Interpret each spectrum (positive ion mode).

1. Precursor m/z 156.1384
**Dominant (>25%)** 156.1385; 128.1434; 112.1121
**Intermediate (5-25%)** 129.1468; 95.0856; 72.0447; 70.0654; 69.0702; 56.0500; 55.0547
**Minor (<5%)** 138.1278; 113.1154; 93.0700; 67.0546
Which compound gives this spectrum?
The ion is C9H18NO+. Confidence 0.98. Eluted at 1.7 min.
Peaks:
- 55.0547: C4H7+
- 56.0500: C3H6N+
- 69.0702: C5H9+ (C4H9NO lost)
- 70.0654: C4H8N+ (C5H10O lost)
- 72.0447: C3H6NO+ (C6H12 lost)
- 95.0856: C7H11+ (C2H7NO lost)
- 112.1121: C7H14N+ (C2H4O lost)
- 128.1434: C8H18N+ (CO lost)
- 156.1385: precursor

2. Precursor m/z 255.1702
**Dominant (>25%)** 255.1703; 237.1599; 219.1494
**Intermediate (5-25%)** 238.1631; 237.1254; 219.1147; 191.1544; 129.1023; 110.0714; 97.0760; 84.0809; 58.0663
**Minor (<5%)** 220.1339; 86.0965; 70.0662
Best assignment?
C13H23N2O3+; most likely C13H22N2O3 as [M+H]+. No structure assigned. Confidence 0.80. Eluted at 1.7 min.
Peaks:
- 84.0809: C5H10N+
- 97.0760: C5H9N2+
- 129.1023: C6H13N2O+
- 191.1544: C12H19N2+ (CH2O2 + H2O lost)
- 219.1494: C13H19N2O+ (2 H2O lost)
- 237.1599: C13H21N2O2+ (H2O lost)
- 255.1703: precursor

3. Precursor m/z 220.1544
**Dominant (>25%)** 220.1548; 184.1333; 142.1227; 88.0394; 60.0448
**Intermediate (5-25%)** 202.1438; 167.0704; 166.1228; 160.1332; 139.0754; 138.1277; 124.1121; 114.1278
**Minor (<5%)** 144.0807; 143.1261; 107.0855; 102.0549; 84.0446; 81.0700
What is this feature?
The ion is C10H22NO4+. Confidence 1.00. Eluted at 1.5 min.
Peaks:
- 60.0448: C2H6NO+
- 81.0700: C6H9+
- 88.0394: C3H6NO2+
- 107.0855: C8H11+
- 114.1278: C7H16N+
- 124.1121: C8H14N+ (C2H8O4 lost)
- 138.1277: C9H16N+ (CH6O4 lost)
- 139.0754: C8H11O2+ (C2H11NO2 lost)
- 142.1227: C8H16NO+ (C2H6O3 lost)
- 160.1332: C8H18NO2+ (C2H4O2 lost)
- 166.1228: C10H16NO+ (3 H2O lost)
- 184.1333: C10H18NO2+ (2 H2O lost)
- 202.1438: C10H20NO3+ (H2O lost)
- 220.1548: precursor

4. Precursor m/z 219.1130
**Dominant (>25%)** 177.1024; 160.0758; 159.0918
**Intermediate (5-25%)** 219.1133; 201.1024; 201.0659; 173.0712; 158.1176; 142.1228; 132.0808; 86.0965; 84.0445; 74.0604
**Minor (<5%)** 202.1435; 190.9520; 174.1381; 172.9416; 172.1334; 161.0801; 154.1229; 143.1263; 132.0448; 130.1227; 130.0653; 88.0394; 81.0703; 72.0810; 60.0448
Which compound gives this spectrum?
C12H15N2O2+; most likely C12H14N2O2 as [M+H]+. No structure assigned. Likely class: Indoles and derivatives. Confidence 0.95. Eluted at 1.6 min.
Peaks:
- 60.0448: C2H6NO+
- 72.0810: C4H10N+
- 74.0604: C3H8NO+
- 84.0445: C4H6NO+
- 130.0653: C9H8N+ (C3H7NO2 lost)
- 132.0448: C8H6NO+ (C4H9NO lost)
- 132.0808: C9H10N+ (C3H5NO2 lost)
- 159.0918: C10H11N2+ (C2H4O2 lost)
- 160.0758: C10H10NO+ (C2H5NO lost)
- 173.0712: C10H9N2O+ (C2H6O lost)
- 177.1024: C10H13N2O+ (C2H2O lost)
- 201.1024: C12H13N2O+ (H2O lost)
- 219.1133: precursor
Structure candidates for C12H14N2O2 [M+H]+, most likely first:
- N-Acetylserotonin, CC(=O)NCCc1c[nH]c2ccc(O)cc12: 0.11
- 3a-acetoxyl-1,2,3,3a,8,8a-hexahydropyrrolo-[2,3-b]indol, CC(=O)OC12CCNC1Nc1ccccc12: 0.03
- not listed: 0.86

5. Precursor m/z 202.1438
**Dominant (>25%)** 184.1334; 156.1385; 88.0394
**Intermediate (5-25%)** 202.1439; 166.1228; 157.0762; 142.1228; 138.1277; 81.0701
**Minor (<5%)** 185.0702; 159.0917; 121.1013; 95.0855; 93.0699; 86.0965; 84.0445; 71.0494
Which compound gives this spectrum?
C10H20NO3+; most likely C10H19NO3 as [M+H]+. No structure assigned. Confidence 0.88. Eluted at 1.6 min.
Peaks:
- 81.0701: C6H9+
- 84.0445: C4H6NO+
- 88.0394: C3H6NO2+
- 93.0699: C7H9+
- 95.0855: C7H11+
- 138.1277: C9H16N+ (CH2O2 + H2O lost)
- 142.1228: C8H16NO+ (C2H4O2 lost)
- 156.1385: C9H18NO+ (CH2O2 lost)
- 166.1228: C10H16NO+ (2 H2O lost)
- 184.1334: C10H18NO2+ (H2O lost)
- 202.1439: precursor

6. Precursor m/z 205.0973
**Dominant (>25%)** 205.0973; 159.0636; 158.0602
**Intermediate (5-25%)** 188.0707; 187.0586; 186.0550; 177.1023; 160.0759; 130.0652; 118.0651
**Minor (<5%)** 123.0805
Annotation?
The ion is C11H13N2O2+. Confidence 0.98. Eluted at 1.3 min.
Peaks:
- 118.0651: C8H8N+ (C3H5NO2 lost)
- 123.0805: C8H11O+ (C3H2N2O lost)
- 130.0652: C9H8N+ (C2H5NO2 lost)
- 158.0602: C10H8NO+ (CH5NO lost)
- 160.0759: C10H10NO+ (CH3NO lost)
- 177.1023: C10H13N2O+ (CO lost)
- 188.0707: C11H10NO2+ (NH3 lost)
- 205.0973: precursor

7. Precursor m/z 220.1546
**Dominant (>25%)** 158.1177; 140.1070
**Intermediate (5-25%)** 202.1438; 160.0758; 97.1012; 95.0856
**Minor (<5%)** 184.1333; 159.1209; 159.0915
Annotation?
The ion is C10H22NO4+. Confidence 1.00. Eluted at 1.3 min.
Peaks:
- 95.0856: C7H11+
- 97.1012: C7H13+
- 140.1070: C8H14NO+ (C2H8O3 lost)
- 158.1177: C8H16NO2+ (C2H6O2 lost)
- 184.1333: C10H18NO2+ (2 H2O lost)
- 202.1438: C10H20NO3+ (H2O lost)

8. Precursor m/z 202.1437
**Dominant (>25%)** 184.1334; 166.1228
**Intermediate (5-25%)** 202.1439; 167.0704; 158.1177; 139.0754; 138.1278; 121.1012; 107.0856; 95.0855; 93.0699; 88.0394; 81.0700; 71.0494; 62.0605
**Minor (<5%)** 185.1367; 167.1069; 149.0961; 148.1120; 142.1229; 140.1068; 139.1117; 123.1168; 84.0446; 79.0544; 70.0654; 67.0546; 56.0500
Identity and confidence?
The ion is C10H20NO3+. Confidence 1.00. Eluted at 1.4 min.
Peaks:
- 62.0605: C2H8NO+
- 67.0546: C5H7+
- 71.0494: C4H7O+
- 79.0544: C6H7+
- 81.0700: C6H9+
- 84.0446: C4H6NO+
- 88.0394: C3H6NO2+
- 93.0699: C7H9+
- 95.0855: C7H11+
- 107.0856: C8H11+ (C2H9NO3 lost)
- 138.1278: C9H16N+ (CH2O2 + H2O lost)
- 139.0754: C8H11O2+ (C2H9NO lost)
- 148.1120: C10H14N+ (3 H2O lost)
- 149.0961: C10H13O+ (2 H2O + NH3 lost)
- 158.1177: C8H16NO2+ (C2H4O lost)
- 166.1228: C10H16NO+ (2 H2O lost)
- 167.1069: C10H15O2+ (H2O + NH3 lost)
- 184.1334: C10H18NO2+ (H2O lost)
- 202.1439: precursor

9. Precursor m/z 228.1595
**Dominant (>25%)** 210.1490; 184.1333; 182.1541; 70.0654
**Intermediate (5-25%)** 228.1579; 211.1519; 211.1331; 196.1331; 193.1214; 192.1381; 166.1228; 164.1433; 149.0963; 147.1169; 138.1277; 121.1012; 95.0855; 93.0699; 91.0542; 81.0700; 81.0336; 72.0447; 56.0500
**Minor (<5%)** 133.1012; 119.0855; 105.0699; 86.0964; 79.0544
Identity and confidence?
The ion is C12H22NO3+. Confidence 0.98. Eluted at 1.5 min.
Peaks:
- 56.0500: C3H6N+
- 70.0654: C4H8N+
- 72.0447: C3H6NO+
- 79.0544: C6H7+
- 81.0336: C5H5O+
- 81.0700: C6H9+
- 86.0964: C5H12N+
- 91.0542: C7H7+
- 93.0699: C7H9+
- 95.0855: C7H11+
- 105.0699: C8H9+
- 119.0855: C9H11+
- 133.1012: C10H13+ (C2H9NO3 lost)
- 138.1277: C9H16N+ (C3H6O3 lost)
- 147.1169: C11H15+ (CH7NO3 lost)
- 149.0963: C10H13O+ (C2H9NO2 lost)
- 164.1433: C11H18N+ (CH2O2 + H2O lost)
- 166.1228: C10H16NO+ (C2H6O2 lost)
- 182.1541: C11H20NO+ (CH2O2 lost)
- 184.1333: C10H18NO2+ (C2H4O lost)
- 192.1381: C12H18NO+ (2 H2O lost)
- 193.1214: C12H17O2+ (H2O + NH3 lost)
- 196.1331: C11H18NO2+ (CH4O lost)
- 210.1490: C12H20NO2+ (H2O lost)
- 211.1331: C12H19O3+ (NH3 lost)
- 228.1579: precursor

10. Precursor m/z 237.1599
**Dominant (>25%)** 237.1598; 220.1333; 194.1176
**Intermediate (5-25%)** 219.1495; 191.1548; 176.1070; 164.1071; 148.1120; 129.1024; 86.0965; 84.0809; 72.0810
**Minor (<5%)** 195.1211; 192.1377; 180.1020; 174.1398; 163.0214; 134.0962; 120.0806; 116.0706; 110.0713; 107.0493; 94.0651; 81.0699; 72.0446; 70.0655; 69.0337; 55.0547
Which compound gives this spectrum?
The ion is C13H21N2O2+. Confidence 0.99. Eluted at 1.7 min.
Peaks:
- 55.0547: C4H7+
- 69.0337: C4H5O+
- 70.0655: C4H8N+
- 72.0446: C3H6NO+
- 72.0810: C4H10N+
- 81.0699: C6H9+
- 84.0809: C5H10N+
- 86.0965: C5H12N+
- 94.0651: C6H8N+
- 107.0493: C7H7O+
- 116.0706: C5H10NO2+
- 120.0806: C8H10N+
- 129.1024: C6H13N2O+
- 134.0962: C9H12N+
- 148.1120: C10H14N+ (C3H7NO2 lost)
- 164.1071: C10H14NO+ (C3H7NO lost)
- 176.1070: C11H14NO+ (C2H7NO lost)
- 180.1020: C10H14NO2+ (C3H7N lost)
- 191.1548: C12H19N2+ (CH2O2 lost)
- 192.1377: C12H18NO+ (CH3NO lost)
- 194.1176: C11H16NO2+ (C2H5N lost)
- 219.1495: C13H19N2O+ (H2O lost)
- 220.1333: C13H18NO2+ (NH3 lost)
- 237.1598: precursor

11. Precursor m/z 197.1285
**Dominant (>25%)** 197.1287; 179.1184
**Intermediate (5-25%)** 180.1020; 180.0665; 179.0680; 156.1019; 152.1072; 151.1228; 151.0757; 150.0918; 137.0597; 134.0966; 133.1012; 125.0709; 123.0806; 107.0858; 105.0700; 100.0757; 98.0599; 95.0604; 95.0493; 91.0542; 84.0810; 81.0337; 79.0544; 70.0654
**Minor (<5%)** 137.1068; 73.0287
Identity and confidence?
The ion is C10H17N2O2+. Possibly formed in the source. Confidence 1.00. Eluted at 1.3 min.
Peaks:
- 70.0654: C4H8N+
- 73.0287: C3H5O2+
- 79.0544: C6H7+
- 81.0337: C5H5O+
- 84.0810: C5H10N+
- 91.0542: C7H7+
- 95.0493: C6H7O+
- 95.0604: C5H7N2+
- 98.0599: C5H8NO+ (C5H9NO lost)
- 100.0757: C5H10NO+ (C5H7NO lost)
- 105.0700: C8H9+ (C2H8N2O2 lost)
- 107.0858: C8H11+ (C2H6N2O2 lost)
- 123.0806: C8H11O+ (C2H6N2O lost)
- 125.0709: C6H9N2O+ (C4H8O lost)
- 134.0966: C9H12N+ (CH5NO2 lost)
- 137.0597: C8H9O2+ (C2H8N2 lost)
- 137.1068: C8H13N2+ (C2H4O2 lost)
- 150.0918: C9H12NO+ (CH5NO lost)
- 151.0757: C9H11O2+ (CH6N2 lost)
- 151.1228: C9H15N2+ (CH2O2 lost)
- 152.1072: C9H14NO+ (CH3NO lost)
- 156.1019: C8H14NO2+ (C2H3N lost)
- 179.1184: C10H15N2O+ (H2O lost)
- 180.1020: C10H14NO2+ (NH3 lost)
- 197.1287: precursor

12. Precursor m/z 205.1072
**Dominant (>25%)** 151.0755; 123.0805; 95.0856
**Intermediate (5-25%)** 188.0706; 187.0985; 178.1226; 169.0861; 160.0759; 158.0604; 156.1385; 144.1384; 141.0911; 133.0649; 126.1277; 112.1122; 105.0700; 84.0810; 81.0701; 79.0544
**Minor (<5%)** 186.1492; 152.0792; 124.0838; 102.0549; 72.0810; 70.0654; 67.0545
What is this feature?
C9H17O5+; most likely C9H16O5 as [M+H]+. No structure assigned. Confidence 0.95. Eluted at 1.7 min.
Peaks:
- 67.0545: C5H7+
- 79.0544: C6H7+
- 81.0701: C6H9+
- 95.0856: C7H11+
- 105.0700: C8H9+
- 123.0805: C8H11O+ (CH6O4 lost)
- 133.0649: C9H9O+ (H8O4 lost)
- 141.0911: C8H13O2+ (CH2O2 + H2O lost)
- 151.0755: C9H11O2+ (3 H2O lost)
- 169.0861: C9H13O3+ (2 H2O lost)
Structure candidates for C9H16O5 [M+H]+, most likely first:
- 4-hydroxynonanedioic acid, O=C(O)CCCCC(O)CCC(=O)O: 0.15
- 3-hydroxynonanedioic acid, O=C(O)CCCCCC(O)CC(=O)O (in silico): 0.08
- 2-hydroxynonanedioic acid, O=C(O)CCCCCCC(O)C(=O)O: 0.07
- not listed: 0.70

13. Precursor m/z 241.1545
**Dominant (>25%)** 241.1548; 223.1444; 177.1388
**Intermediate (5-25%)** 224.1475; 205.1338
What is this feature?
The ion is C12H21N2O3+. Confidence 0.99. Eluted at 1.5 min.
Peaks:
- 177.1388: C11H17N2+ (CH2O2 + H2O lost)
- 205.1338: C12H17N2O+ (2 H2O lost)
- 223.1444: C12H19N2O2+ (H2O lost)
- 241.1548: precursor

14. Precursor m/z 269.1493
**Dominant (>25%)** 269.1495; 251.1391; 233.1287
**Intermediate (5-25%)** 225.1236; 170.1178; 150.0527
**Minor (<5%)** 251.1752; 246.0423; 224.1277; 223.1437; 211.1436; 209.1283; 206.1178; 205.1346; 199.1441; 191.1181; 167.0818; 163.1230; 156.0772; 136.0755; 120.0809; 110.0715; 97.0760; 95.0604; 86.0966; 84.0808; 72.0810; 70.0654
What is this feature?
C13H21N2O4+; most likely C13H20N2O4 as [M+H]+. No structure assigned. Confidence 0.79. Eluted at 1.4 min.
Peaks:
- 70.0654: C4H8N+
- 72.0810: C4H10N+
- 84.0808: C5H10N+
- 86.0966: C5H12N+
- 120.0809: C8H10N+
- 136.0755: C8H10NO+
- 163.1230: C10H15N2+
- 170.1178: C9H16NO2+ (C4H5NO2 lost)
- 191.1181: C11H15N2O+ (C2H6O3 lost)
- 199.1441: C10H19N2O2+ (C3H2O2 lost)
- 205.1346: C12H17N2O+ (CH2O2 + H2O lost)
- 206.1178: C12H16NO2+ (CH5NO2 lost)
- 209.1283: C11H17N2O2+ (C2H4O2 lost)
- 211.1436: C11H19N2O2+ (C2H2O2 lost)
- 223.1437: C12H19N2O2+ (CH2O2 lost)
- 224.1277: C12H18NO3+ (CH3NO lost)
- 225.1236: C11H17N2O3+ (C2H4O lost)
- 233.1287: C13H17N2O2+ (2 H2O lost)
- 251.1391: C13H19N2O3+ (H2O lost)
- 269.1495: precursor

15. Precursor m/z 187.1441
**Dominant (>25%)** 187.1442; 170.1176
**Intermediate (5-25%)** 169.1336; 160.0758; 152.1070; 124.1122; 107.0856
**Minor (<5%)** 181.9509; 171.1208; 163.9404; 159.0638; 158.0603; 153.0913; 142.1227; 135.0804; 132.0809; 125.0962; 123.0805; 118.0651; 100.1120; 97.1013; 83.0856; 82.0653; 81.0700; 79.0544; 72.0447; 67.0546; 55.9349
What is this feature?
The ion is C9H19N2O2+. Confidence 0.98. Eluted at 1.2 min.
Peaks:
- 79.0544: C6H7+
- 81.0700: C6H9+
- 83.0856: C6H11+
- 97.1013: C7H13+ (C2H6N2O2 lost)
- 107.0856: C8H11+ (CH8N2O2 lost)
- 123.0805: C8H11O+ (CH8N2O lost)
- 124.1122: C8H14N+ (CH5NO2 lost)
- 125.0962: C8H13O+ (CH6N2O lost)
- 142.1227: C8H16NO+ (CH3NO lost)
- 152.1070: C9H14NO+ (H2O + NH3 lost)
- 169.1336: C9H17N2O+ (H2O lost)
- 170.1176: C9H16NO2+ (NH3 lost)
- 187.1442: precursor

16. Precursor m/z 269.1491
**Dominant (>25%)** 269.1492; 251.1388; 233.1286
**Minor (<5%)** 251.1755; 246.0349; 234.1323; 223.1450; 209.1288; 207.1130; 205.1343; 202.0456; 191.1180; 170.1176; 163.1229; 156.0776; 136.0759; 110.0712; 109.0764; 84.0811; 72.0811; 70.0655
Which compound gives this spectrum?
C13H21N2O4+; most likely C13H20N2O4 as [M+H]+. No structure assigned. Confidence 0.79. Eluted at 1.3 min.
Peaks:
- 70.0655: C4H8N+
- 136.0759: C8H10NO+
- 170.1176: C9H16NO2+ (C4H5NO2 lost)
- 191.1180: C11H15N2O+ (C2H6O3 lost)
- 205.1343: C12H17N2O+ (CH2O2 + H2O lost)
- 207.1130: C11H15N2O2+ (C2H6O2 lost)
- 209.1288: C11H17N2O2+ (C2H4O2 lost)
- 223.1450: C12H19N2O2+ (CH2O2 lost)
- 233.1286: C13H17N2O2+ (2 H2O lost)
- 251.1388: C13H19N2O3+ (H2O lost)
- 269.1492: precursor

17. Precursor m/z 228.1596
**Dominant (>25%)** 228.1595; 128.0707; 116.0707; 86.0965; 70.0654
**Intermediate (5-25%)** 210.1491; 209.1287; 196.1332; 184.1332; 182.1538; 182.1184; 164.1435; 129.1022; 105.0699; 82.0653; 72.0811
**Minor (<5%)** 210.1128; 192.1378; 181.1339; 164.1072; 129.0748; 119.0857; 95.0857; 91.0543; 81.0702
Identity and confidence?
C12H22NO3+; most likely C12H21NO3 as [M+H]+. No structure assigned. Confidence 0.82. Eluted at 1.3 min.
Peaks:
- 70.0654: C4H8N+
- 72.0811: C4H10N+
- 82.0653: C5H8N+
- 86.0965: C5H12N+
- 105.0699: C8H9+
- 116.0707: C5H10NO2+
- 119.0857: C9H11+
- 128.0707: C6H10NO2+
- 164.1435: C11H18N+ (CH2O2 + H2O lost)
- 182.1184: C10H16NO2+ (C2H6O lost)
- 182.1538: C11H20NO+ (CH2O2 lost)
- 184.1332: C10H18NO2+ (C2H4O lost)
- 196.1332: C11H18NO2+ (CH4O lost)
- 210.1491: C12H20NO2+ (H2O lost)
- 228.1595: precursor

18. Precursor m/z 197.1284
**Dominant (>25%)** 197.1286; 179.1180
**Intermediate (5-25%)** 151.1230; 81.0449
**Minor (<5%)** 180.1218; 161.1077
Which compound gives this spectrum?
C10H17N2O2+; most likely C10H16N2O2 as [M+H]+. No structure assigned. Confidence 0.96. Eluted at 1.5 min.
Peaks:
- 81.0449: C4H5N2+
- 151.1230: C9H15N2+ (CH2O2 lost)
- 179.1180: C10H15N2O+ (H2O lost)
- 197.1286: precursor
Structure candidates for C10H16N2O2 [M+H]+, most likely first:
- 7-(1H-imidazol-5-yl)heptanoic acid, O=C(O)CCCCCCc1cnc[nH]1: 0.18
- 7-(1H-imidazol-2-yl)heptanoic acid, O=C(O)CCCCCCc1ncc[nH]1: 0.04
- not listed: 0.78

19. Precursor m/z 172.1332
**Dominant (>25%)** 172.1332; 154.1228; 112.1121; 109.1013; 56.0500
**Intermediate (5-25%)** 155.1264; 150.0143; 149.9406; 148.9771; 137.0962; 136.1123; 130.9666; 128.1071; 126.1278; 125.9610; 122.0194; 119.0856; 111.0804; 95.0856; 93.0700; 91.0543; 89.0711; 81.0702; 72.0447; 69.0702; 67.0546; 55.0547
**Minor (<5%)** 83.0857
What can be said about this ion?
The ion is C9H18NO2+. Possibly formed in the source. Confidence 1.00. Eluted at 1.7 min.
Peaks:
- 55.0547: C4H7+
- 56.0500: C3H6N+
- 67.0546: C5H7+
- 69.0702: C5H9+
- 72.0447: C3H6NO+
- 81.0702: C6H9+ (C3H9NO2 lost)
- 83.0857: C6H11+ (C3H7NO2 lost)
- 91.0543: C7H7+ (C2H11NO2 lost)
- 93.0700: C7H9+ (C2H9NO2 lost)
- 95.0856: C7H11+ (C2H7NO2 lost)
- 109.1013: C8H13+ (CH5NO2 lost)
- 111.0804: C7H11O+ (C2H7NO lost)
- 112.1121: C7H14N+ (C2H4O2 lost)
- 119.0856: C9H11+ (2 H2O + NH3 lost)
- 126.1278: C8H16N+ (CH2O2 lost)
- 128.1071: C7H14NO+ (C2H4O lost)
- 136.1123: C9H14N+ (2 H2O lost)
- 137.0962: C9H13O+ (H2O + NH3 lost)
- 154.1228: C9H16NO+ (H2O lost)
- 172.1332: precursor

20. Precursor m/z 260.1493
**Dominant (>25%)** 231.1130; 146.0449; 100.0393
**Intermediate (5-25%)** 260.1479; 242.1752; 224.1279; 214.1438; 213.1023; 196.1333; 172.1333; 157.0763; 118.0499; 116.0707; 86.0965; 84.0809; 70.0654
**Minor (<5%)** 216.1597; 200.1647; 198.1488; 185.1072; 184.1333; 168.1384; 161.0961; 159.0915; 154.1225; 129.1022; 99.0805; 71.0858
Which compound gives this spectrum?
C12H22NO5+; most likely C12H21NO5 as [M+H]+. No structure assigned. Likely class: Carboxylic acids and derivatives. Confidence 0.90. Eluted at 1.6 min.
Peaks:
- 70.0654: C4H8N+
- 84.0809: C5H10N+
- 86.0965: C5H12N+
- 99.0805: C6H11O+
- 100.0393: C4H6NO2+
- 116.0707: C5H10NO2+
- 118.0499: C4H8NO3+
- 146.0449: C5H8NO4+
- 161.0961: C11H13O+ (CH9NO4 lost)
- 172.1333: C9H18NO2+ (C3H4O3 lost)
- 184.1333: C10H18NO2+ (C2H4O3 lost)
- 196.1333: C11H18NO2+ (CH2O2 + H2O lost)
- 198.1488: C11H20NO2+ (CH2O3 lost)
- 214.1438: C11H20NO3+ (CH2O2 lost)
- 216.1597: C11H22NO3+ (CO2 lost)
- 224.1279: C12H18NO3+ (2 H2O lost)
- 260.1479: precursor

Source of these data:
Source given for the study: environmental samples
Mass spectrometer: Q Exactive
Preparation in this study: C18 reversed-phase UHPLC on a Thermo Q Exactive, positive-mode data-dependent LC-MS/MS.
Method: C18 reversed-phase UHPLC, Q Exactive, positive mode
Project: EMP 500 Metabolomics
Repository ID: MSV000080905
